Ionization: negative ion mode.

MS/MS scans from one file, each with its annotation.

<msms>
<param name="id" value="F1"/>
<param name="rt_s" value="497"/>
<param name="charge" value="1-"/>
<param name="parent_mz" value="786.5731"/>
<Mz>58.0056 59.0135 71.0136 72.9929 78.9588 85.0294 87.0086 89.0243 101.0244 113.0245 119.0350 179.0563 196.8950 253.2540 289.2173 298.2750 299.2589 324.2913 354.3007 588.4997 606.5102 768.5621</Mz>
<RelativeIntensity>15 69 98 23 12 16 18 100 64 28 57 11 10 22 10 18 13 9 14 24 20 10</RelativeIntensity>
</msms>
Ion formula C43H80NO11-; adduct and structure open. Estimated probability 0.98.
Annotated peaks: 768.5621 C43H78NO10- (H2O lost) | 606.5102 C37H68NO5- | 588.4997 C37H66NO4- | 354.3007 C21H40NO3- | 324.2913 C20H38NO2- | 299.2589 C18H35O3- | 298.2750 C18H36NO2- | 289.2173 C19H29O2- | 253.2540 C17H33O- | 179.0563 C6H11O6- | 119.0350 C4H7O4- | 113.0245 C5H5O3- | 101.0244 C4H5O3- | 89.0243 C3H5O3- | 87.0086 C3H3O3- | 85.0294 C4H5O2- | 72.9929 C2HO3- | 71.0136 C3H3O2- | 59.0135 C2H3O2-

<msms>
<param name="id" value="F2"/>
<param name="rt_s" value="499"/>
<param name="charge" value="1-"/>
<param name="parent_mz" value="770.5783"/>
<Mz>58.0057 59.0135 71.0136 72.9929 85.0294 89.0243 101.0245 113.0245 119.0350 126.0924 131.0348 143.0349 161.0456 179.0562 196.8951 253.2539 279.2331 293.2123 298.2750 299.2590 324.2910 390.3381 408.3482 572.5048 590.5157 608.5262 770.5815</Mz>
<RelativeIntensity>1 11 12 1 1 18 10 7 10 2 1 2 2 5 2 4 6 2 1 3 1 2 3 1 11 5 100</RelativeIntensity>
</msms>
Ion formula C43H80NO10-; adduct and structure open. Estimated probability 0.97.
Annotated peaks: 770.5815 C43H80NO10- precursor | 608.5262 C37H70NO5- | 590.5157 C37H68NO4- | 572.5048 C37H66NO3- | 408.3482 C25H46NO3- | 390.3381 C25H44NO2- | 324.2910 C20H38NO2- | 299.2590 C18H35O3- | 298.2750 C18H36NO2- | 293.2123 C18H29O3- | 279.2331 C18H31O2- | 253.2539 C17H33O- | 179.0562 C6H11O6- | 161.0456 C6H9O5- | 143.0349 C6H7O4- | 131.0348 C5H7O4- | 126.0924 C7H12NO- | 119.0350 C4H7O4- | 113.0245 C5H5O3- | 101.0245 C4H5O3- | 89.0243 C3H5O3- | 85.0294 C4H5O2- | 72.9929 C2HO3- | 71.0136 C3H3O2- | 59.0135 C2H3O2-

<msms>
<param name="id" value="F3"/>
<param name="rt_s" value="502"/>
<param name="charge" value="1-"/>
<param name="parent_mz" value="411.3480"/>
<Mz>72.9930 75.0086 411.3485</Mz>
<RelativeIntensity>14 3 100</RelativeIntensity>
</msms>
Ion formula C25H47O4-; adduct and structure open. Estimated probability 0.97.
Annotated peaks: 411.3485 C25H47O4- precursor | 75.0086 C2H3O3- | 72.9930 C2HO3-

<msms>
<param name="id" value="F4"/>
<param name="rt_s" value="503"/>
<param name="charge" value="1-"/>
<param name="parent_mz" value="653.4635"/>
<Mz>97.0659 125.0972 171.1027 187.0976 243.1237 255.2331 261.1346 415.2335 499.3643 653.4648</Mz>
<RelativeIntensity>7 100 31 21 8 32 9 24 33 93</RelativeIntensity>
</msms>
Ion formula C37H65O9-; adduct and structure open. Estimated probability 1.00.
Annotated peaks: 653.4648 C37H65O9- precursor | 499.3643 C28H51O7- | 415.2335 C21H35O8- | 261.1346 C12H21O6- | 255.2331 C16H31O2- | 243.1237 C12H19O5- | 187.0976 C9H15O4- | 171.1027 C9H15O3- | 125.0972 C8H13O- | 97.0659 C6H9O-

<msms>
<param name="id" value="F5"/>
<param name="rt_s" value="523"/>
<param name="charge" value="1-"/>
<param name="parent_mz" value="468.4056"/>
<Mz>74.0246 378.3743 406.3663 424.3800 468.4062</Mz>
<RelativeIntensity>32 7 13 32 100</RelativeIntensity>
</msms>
Ion C28H54NO4-, likely [M-H]- of C28H55NO4; structure open. Estimated probability 0.99.
Annotated peaks: 468.4062 C28H54NO4- precursor | 424.3800 C26H50NO3- (C2H4O lost) | 378.3743 C25H48NO- (C3H6O3 lost) | 74.0246 C2H4NO2-
Candidates for C28H55NO4 [M-H]-, with the chance of each: 0.16 Thr-C24:0, CCCCCCCCCCCCCCCCCCCCCCCC(=O)NC(C(=O)O)C(C)O (in silico) | 0.84 none of these

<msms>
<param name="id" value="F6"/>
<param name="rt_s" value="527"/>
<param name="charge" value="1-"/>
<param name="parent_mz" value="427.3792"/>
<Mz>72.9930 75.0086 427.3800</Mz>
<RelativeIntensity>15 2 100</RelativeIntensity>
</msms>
Ion C26H51O4-, likely [M-H]- of C26H52O4; structure open. Class: Fatty Acyls. Estimated probability 0.98.
Annotated peaks: 427.3800 C26H51O4- precursor | 75.0086 C2H3O3- | 72.9930 C2HO3-
Candidates for C26H52O4 [M-H]-, with the chance of each: 0.35 2,3-dihydroxyhexacosanoic acid, CCCCCCCCCCCCCCCCCCCCCCCC(O)C(O)C(=O)O | 0.09 2-(2-hydroxytetracosoxy)acetic acid, CCCCCCCCCCCCCCCCCCCCCCC(O)COCC(=O)O | 0.04 2,2-didodecoxyethene-1,1-diol, CCCCCCCCCCCCOC(OCCCCCCCCCCCC)=C(O)O | 0.04 2-(1-octoxyhexadecoxy)acetic acid, CCCCCCCCCCCCCCCC(OCCCCCCCC)OCC(=O)O | 0.48 none of these

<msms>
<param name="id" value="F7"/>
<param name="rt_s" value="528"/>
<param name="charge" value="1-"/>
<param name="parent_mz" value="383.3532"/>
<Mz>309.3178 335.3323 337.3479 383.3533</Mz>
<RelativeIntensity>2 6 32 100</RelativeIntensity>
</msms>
Ion formula C24H47O3-; adduct and structure open. Estimated probability 1.00.
Annotated peaks: 383.3533 C24H47O3- precursor | 337.3479 C23H45O- (CH2O2 lost) | 335.3323 C23H43O- (CH4O2 lost)

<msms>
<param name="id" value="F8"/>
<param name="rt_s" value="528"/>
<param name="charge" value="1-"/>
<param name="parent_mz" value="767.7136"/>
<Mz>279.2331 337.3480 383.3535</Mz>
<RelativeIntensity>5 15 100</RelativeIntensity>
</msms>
Ion formula C48H95O6-; adduct and structure open. Estimated probability 0.99.
Annotated peaks: 383.3535 C24H47O3- | 337.3480 C23H45O- | 279.2331 C18H31O2-
